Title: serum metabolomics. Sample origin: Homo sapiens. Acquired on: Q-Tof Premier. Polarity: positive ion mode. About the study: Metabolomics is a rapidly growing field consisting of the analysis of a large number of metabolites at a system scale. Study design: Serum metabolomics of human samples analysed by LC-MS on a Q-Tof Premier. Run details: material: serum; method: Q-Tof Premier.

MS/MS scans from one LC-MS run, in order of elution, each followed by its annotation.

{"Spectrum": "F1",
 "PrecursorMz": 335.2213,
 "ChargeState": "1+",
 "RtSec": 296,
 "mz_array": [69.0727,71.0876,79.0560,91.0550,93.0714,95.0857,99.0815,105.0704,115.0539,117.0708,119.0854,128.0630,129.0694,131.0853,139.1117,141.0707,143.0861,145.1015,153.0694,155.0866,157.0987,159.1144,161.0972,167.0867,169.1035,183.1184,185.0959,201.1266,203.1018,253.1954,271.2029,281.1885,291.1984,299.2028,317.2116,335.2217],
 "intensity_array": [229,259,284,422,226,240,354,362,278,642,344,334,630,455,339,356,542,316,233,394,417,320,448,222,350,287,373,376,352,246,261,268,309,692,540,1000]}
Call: Assigned ions: 299.2028 C20H27O2+, 129.0694 C10H9+, 117.0708 C9H9+. Composition C20H31O4+; not identified further. Estimated probability 1.00.

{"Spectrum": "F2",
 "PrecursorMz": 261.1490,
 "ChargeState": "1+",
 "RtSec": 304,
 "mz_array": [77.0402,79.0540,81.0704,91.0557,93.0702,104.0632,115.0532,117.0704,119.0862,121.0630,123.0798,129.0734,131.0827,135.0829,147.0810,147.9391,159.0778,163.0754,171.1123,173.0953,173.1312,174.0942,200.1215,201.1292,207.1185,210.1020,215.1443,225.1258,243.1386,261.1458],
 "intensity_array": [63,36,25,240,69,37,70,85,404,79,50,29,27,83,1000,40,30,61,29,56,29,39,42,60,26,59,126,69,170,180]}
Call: Fragments: 147.0810 C10H11O+, 119.0862 C9H11+, 91.0557 C7H7+. Composition C16H21O3+; not identified further. Estimated probability 0.99.

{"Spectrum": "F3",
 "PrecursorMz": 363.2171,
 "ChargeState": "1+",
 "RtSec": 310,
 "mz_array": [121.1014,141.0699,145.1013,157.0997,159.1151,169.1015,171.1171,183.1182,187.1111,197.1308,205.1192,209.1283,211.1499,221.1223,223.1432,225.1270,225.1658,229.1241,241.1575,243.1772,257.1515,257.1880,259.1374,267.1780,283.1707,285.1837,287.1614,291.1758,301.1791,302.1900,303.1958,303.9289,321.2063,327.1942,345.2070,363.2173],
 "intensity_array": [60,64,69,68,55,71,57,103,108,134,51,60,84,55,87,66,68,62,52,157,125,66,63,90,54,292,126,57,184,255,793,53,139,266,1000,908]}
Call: Main product ions: 345.2070 C21H29O4+, 303.1958 C19H27O3+. C21H31O5+; most likely C21H30O5 as [M+H]+. No structure assigned. Estimated probability 0.91.
Structure candidates for C21H30O5 [M+H]+, most likely first: 17,21-dihydroxy-5beta-pregnane-3,11,20-trione, CC12CCC(=O)CC1CCC1C2C(=O)CC2(C)C1CCC2(O)C(=O)CO (0.36) | CC(=O)C1(O)CCC2C3C(=O)C(=O)C4CC(O)CCC4(C)C3CCC21C (0.22) | CC(=O)C1(O)CCC2C3CCC4C(O)C(=O)CCC4(C)C3C(=O)CC21C (0.05) | Poststerone, CC(=O)C1CCC2(O)C3=CC(=O)C4CC(O)C(O)CC4(C)C3CCC12C (0.04) | other (0.33)

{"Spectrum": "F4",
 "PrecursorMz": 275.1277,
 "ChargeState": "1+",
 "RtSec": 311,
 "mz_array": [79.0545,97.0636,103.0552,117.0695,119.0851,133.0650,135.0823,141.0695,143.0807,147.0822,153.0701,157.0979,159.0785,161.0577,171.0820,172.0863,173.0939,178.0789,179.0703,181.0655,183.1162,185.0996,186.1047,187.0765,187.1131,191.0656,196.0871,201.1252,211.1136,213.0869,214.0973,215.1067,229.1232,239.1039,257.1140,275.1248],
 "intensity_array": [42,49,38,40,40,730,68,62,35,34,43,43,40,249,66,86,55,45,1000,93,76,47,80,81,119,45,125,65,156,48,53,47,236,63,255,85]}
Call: Fragments: 179.0703 C10H11O3+, 133.0650 C9H9O+. Composition C16H19O4+; not identified further. May be an in-source fragment. Estimated probability 0.96.

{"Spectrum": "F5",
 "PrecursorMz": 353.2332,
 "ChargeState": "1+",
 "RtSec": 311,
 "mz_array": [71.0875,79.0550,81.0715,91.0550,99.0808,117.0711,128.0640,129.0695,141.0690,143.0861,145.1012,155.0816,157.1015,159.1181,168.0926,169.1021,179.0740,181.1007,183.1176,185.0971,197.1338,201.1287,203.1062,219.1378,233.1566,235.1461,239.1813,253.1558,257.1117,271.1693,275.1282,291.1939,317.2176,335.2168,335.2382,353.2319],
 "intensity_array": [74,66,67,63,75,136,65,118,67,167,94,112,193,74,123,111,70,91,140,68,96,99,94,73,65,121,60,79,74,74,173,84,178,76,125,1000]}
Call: Fragment formulas: 183.1176 C14H15+, 169.1021 C13H13+, 157.1015 C12H13+, 143.0861 C11H11+, 129.0695 C10H9+, 117.0711 C9H9+. Composition C20H33O5+; not identified further. Estimated probability 0.93.

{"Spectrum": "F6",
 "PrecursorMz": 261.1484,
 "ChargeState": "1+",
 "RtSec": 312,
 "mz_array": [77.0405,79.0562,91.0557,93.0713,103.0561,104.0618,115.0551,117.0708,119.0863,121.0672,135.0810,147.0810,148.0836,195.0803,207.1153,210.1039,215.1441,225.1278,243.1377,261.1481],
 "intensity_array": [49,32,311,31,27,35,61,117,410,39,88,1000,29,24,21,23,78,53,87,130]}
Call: Fragments: 147.0810 C10H11O+, 119.0863 C9H11+, 91.0557 C7H7+. Composition C16H21O3+; not identified further. Estimated probability 0.99.

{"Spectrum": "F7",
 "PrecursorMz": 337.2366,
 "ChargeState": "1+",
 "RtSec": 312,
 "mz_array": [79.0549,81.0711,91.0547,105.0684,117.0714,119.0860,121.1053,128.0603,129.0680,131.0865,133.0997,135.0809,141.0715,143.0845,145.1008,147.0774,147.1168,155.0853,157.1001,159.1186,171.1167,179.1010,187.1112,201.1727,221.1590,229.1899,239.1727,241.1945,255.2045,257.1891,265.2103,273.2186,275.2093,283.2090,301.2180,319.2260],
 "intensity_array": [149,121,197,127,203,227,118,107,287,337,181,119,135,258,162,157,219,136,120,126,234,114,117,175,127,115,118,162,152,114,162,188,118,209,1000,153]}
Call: Peaks explained: 301.2180 C20H29O2+, 283.2090 C20H27O+, 171.1167 C13H15+, 147.1168 C11H15+, 131.0865 C10H11+, 119.0860 C9H11+. Composition C20H33O4+; not identified further. Estimated probability 1.00.

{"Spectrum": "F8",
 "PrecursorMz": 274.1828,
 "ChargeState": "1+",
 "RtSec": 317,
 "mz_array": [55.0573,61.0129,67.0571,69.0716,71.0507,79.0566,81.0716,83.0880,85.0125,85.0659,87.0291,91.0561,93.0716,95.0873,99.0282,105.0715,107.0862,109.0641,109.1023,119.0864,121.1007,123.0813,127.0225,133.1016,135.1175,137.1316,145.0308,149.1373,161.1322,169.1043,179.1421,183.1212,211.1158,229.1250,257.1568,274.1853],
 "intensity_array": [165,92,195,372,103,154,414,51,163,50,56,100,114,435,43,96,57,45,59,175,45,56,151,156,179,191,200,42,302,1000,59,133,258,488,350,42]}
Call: Fragments: 257.1568 C14H25O2S+, 229.1250 C12H21O2S+, 169.1043 C10H17S+, 161.1322 C12H17+, 95.0873 C7H11+, 81.0716 C6H9+. Composition C14H28NO2S+; not identified further. Estimated probability 0.93.

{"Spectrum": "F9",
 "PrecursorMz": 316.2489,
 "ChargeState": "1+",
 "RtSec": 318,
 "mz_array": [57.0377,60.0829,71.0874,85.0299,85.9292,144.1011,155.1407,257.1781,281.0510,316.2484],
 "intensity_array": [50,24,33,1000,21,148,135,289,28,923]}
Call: Characteristic ions: 85.0299 acylcarnitine marker. CAR 10:0, C17H33NO4, [M+H]+ (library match). The spectrum gives chain length, not branching or attachment site.

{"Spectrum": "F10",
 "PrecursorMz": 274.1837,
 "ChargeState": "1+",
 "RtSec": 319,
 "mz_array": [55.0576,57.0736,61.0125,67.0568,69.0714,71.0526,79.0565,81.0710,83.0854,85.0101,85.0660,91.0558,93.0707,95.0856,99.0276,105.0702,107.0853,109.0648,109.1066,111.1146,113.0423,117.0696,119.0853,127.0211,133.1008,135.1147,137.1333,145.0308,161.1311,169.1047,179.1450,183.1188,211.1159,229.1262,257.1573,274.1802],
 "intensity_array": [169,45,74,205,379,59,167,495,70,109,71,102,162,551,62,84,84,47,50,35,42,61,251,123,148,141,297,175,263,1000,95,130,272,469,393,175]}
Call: Fragment formulas: 169.1047 C10H17S+, 95.0856 C7H11+. Composition C14H28NO2S+; not identified further. Estimated probability 0.93.

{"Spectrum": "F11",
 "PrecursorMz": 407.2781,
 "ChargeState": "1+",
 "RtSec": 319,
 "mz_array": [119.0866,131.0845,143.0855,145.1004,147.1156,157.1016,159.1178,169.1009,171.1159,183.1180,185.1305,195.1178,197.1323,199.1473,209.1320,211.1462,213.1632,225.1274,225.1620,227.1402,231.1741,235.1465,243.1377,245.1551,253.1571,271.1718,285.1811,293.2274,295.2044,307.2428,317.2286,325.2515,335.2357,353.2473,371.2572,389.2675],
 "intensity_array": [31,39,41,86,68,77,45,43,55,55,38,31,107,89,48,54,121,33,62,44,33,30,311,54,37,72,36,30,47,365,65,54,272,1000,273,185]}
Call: [M+H]+ of 3-alpha-7-beta-12-keto (C24H38O5); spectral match. CC(CCC(=O)O)C1CCC2C3C(O)CC4CC(O)CCC4(C)C3CC(=O)C12C

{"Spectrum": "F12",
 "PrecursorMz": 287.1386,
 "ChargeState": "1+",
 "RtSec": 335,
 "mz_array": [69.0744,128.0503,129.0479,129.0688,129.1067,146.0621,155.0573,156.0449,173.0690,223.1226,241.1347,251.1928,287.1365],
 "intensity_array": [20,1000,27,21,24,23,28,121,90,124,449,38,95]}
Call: Peaks explained: 241.1347 C15H17N2O+, 223.1226 C15H15N2+, 156.0449 C10H6NO+, 128.0503 C9H6N+. Composition C16H19N2O3+; not identified further. Estimated probability 1.00.

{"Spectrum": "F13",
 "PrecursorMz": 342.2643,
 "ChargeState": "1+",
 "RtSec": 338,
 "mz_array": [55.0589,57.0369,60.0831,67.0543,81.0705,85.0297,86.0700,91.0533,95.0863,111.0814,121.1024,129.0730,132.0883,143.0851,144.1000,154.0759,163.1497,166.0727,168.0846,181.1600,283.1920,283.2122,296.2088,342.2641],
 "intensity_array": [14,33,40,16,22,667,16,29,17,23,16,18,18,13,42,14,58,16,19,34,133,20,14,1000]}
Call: Peaks explained: 283.1920 C16H27O4+, 85.0297 C4H5O2+. Composition C19H36NO4+; not identified further. Likely class: Fatty Acyls. Estimated probability 1.00.

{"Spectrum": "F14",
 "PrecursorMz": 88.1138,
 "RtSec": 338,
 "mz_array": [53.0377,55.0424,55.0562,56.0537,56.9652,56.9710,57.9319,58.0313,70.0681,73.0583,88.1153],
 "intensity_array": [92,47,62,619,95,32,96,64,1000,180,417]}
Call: Not annotated.

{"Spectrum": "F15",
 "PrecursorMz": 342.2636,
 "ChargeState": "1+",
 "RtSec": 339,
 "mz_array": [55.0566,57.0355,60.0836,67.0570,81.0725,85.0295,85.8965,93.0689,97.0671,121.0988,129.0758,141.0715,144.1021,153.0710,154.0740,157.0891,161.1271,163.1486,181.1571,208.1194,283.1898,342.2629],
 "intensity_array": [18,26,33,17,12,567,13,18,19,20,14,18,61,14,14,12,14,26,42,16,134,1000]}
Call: Fragments: 283.1898 C16H27O4+, 85.0295 C4H5O2+. Fragments are those of a acylcarnitine. Mass fits CAR 12:1, C19H35NO4, as [M+H]+.

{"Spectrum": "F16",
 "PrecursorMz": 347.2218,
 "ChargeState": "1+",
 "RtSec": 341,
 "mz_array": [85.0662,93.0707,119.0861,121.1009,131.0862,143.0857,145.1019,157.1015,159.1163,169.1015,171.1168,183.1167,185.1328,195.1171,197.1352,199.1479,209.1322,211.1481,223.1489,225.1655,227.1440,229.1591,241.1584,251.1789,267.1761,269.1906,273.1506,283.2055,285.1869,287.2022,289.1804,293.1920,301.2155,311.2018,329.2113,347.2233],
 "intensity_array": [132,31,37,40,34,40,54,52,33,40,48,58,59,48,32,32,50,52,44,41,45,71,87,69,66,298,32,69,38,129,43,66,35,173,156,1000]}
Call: Composition C21H31O4+; not identified further. Estimated probability 1.00.
Structure candidates for C21H30O4 [M+H]+, most likely first: CC(=O)C1CCC2C3=CC(=O)C4CC(O)C(O)CC4(C)C3CCC12C (0.13) | CC(=O)C1CCC2C3C(=O)C=C4CC(O)CCC4(C)C3C(O)CC12C (0.05) | other (0.82)

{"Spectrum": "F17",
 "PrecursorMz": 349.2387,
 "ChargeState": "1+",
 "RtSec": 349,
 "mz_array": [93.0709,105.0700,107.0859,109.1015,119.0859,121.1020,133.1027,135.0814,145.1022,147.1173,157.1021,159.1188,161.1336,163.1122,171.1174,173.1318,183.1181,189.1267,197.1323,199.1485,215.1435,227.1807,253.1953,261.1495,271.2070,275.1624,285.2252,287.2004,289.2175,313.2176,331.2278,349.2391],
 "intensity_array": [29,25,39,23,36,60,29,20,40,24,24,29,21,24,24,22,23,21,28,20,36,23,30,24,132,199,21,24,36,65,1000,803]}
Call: Main product ions: 331.2278 C21H31O3+, 313.2176 C21H29O2+, 271.2070 C19H27O+, 145.1022 C11H13+, 121.1020 C9H13+. Composition C21H33O4+; not identified further. Likely class: Prenol lipids. Estimated probability 1.00.

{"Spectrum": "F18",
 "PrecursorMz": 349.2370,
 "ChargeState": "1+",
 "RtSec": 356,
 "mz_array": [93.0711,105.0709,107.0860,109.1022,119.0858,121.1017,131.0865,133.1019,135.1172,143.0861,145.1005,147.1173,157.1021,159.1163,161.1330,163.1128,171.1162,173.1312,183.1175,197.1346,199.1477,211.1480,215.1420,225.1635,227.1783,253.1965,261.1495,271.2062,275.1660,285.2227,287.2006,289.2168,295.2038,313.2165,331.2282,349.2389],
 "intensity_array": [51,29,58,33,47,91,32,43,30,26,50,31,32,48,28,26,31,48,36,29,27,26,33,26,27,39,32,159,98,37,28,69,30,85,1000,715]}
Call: Fragments: 331.2282 C21H31O3+, 275.1660 C17H23O3+, 271.2062 C19H27O+, 121.1017 C9H13+. Composition C21H33O4+; not identified further. Estimated probability 1.00.
